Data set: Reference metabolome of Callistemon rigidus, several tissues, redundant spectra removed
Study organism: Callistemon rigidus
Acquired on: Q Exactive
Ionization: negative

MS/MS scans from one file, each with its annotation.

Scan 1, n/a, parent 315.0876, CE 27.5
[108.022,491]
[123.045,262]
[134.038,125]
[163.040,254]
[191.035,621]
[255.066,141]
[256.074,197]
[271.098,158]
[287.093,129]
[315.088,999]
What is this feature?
Fragment formulas: 191.035 C10H7O4-, 123.045 C7H7O2-. Composition C17H15O6-; not identified further. (p = 1.00)

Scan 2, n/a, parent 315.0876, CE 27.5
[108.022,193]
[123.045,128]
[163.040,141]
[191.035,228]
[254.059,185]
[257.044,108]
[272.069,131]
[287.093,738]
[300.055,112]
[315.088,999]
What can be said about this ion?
Assigned ions: 287.093 C16H15O5-, 191.035 C10H7O4-, 163.040 C9H7O3-. Composition C17H15O6-; not identified further. (p = 1.00)

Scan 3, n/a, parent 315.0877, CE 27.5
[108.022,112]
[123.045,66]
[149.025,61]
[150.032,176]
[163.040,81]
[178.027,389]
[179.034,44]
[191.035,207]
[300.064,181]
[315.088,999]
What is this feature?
Assigned ions: 191.035 C10H7O4-, 163.040 C9H7O3-, 149.025 C8H5O3-, 123.045 C7H7O2-. Composition C17H15O6-; not identified further. (p = 1.00)

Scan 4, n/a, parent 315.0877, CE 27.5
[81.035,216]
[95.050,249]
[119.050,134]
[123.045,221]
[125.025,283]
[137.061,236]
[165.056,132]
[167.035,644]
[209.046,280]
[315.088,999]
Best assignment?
Assigned ions: 209.046 C10H9O5-, 167.035 C8H7O4-, 125.025 C6H5O3-, 95.050 C6H7O-. Composition C17H15O6-; not identified further. (p = 1.00)

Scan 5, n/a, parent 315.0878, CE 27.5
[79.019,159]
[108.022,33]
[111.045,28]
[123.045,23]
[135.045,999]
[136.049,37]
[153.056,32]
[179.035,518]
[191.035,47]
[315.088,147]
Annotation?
Fragment formulas: 179.035 C9H7O4-, 135.045 C8H7O2-. Composition C17H15O6-; not identified further. (p = 1.00)

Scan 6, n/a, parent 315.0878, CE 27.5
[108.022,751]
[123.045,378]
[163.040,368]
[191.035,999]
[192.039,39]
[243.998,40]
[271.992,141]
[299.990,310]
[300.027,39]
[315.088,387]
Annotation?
Main product ions: 191.035 C10H7O4-, 123.045 C7H7O2-. Composition C17H15O6-; not identified further. (p = 0.99)

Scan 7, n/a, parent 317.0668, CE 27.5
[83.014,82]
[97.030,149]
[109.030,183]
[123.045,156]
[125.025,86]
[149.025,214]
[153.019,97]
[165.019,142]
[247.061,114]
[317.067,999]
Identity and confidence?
Peaks explained: 247.061 C13H11O5-, 165.019 C8H5O4-, 149.025 C8H5O3-, 123.045 C7H7O2-, 109.030 C6H5O2-, 97.030 C5H5O2-. Composition C16H13O7-; not identified further. (p = 1.00)

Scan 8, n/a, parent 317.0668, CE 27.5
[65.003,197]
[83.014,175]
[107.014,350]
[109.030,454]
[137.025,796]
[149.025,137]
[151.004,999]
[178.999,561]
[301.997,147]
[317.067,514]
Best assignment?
Fragment formulas: 137.025 C7H5O3-, 109.030 C6H5O2-, 65.003 C4HO-. Composition C16H13O7-; not identified further. (p = 1.00)

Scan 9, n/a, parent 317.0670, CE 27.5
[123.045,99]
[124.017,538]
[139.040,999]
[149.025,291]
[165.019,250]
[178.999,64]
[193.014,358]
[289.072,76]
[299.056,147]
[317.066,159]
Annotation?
Fragments: 193.014 C9H5O5-, 165.019 C8H5O4-, 149.025 C8H5O3-, 139.040 C7H7O3-. Composition C16H13O7-; not identified further. (p = 1.00)

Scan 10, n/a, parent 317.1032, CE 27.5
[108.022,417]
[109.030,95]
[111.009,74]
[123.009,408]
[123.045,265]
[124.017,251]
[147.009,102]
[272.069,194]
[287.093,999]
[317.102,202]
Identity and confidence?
Fragments: 287.093 C16H15O5-, 123.045 C7H7O2-, 109.030 C6H5O2-. Ion C17H17O6-, likely [M-H]- of C17H18O6; structure open. (p = 0.99).
Candidates for C17H18O6 [M-H]-, with the chance of each: Erone, COc1cc(C(=O)C(CO)Oc2ccccc2OC)ccc1O, p=0.46 | COc1cc(C(=O)C(CO)c2ccc(O)c(OC)c2)ccc1O, p=0.11 | none of these, p=0.43

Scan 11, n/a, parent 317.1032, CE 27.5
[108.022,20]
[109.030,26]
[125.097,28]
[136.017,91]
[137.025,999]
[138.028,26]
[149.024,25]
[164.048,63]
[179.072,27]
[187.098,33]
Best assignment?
Ion C17H17O6-, likely [M-H]- of C17H18O6; structure open. (p = 0.99).
Candidates for C17H18O6 [M-H]-, with the chance of each: COc1cc(C(O)C(C)Oc2ccc(C=O)cc2O)ccc1O (in silico), p=0.12 | none of these, p=0.88

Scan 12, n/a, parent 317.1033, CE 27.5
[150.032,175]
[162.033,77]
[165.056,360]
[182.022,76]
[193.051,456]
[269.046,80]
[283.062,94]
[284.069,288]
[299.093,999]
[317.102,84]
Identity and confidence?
Main product ions: 299.093 C17H15O5-, 193.051 C10H9O4-. Ion C17H17O6-, likely [M-H]- of C17H18O6; structure open. (p = 0.99)
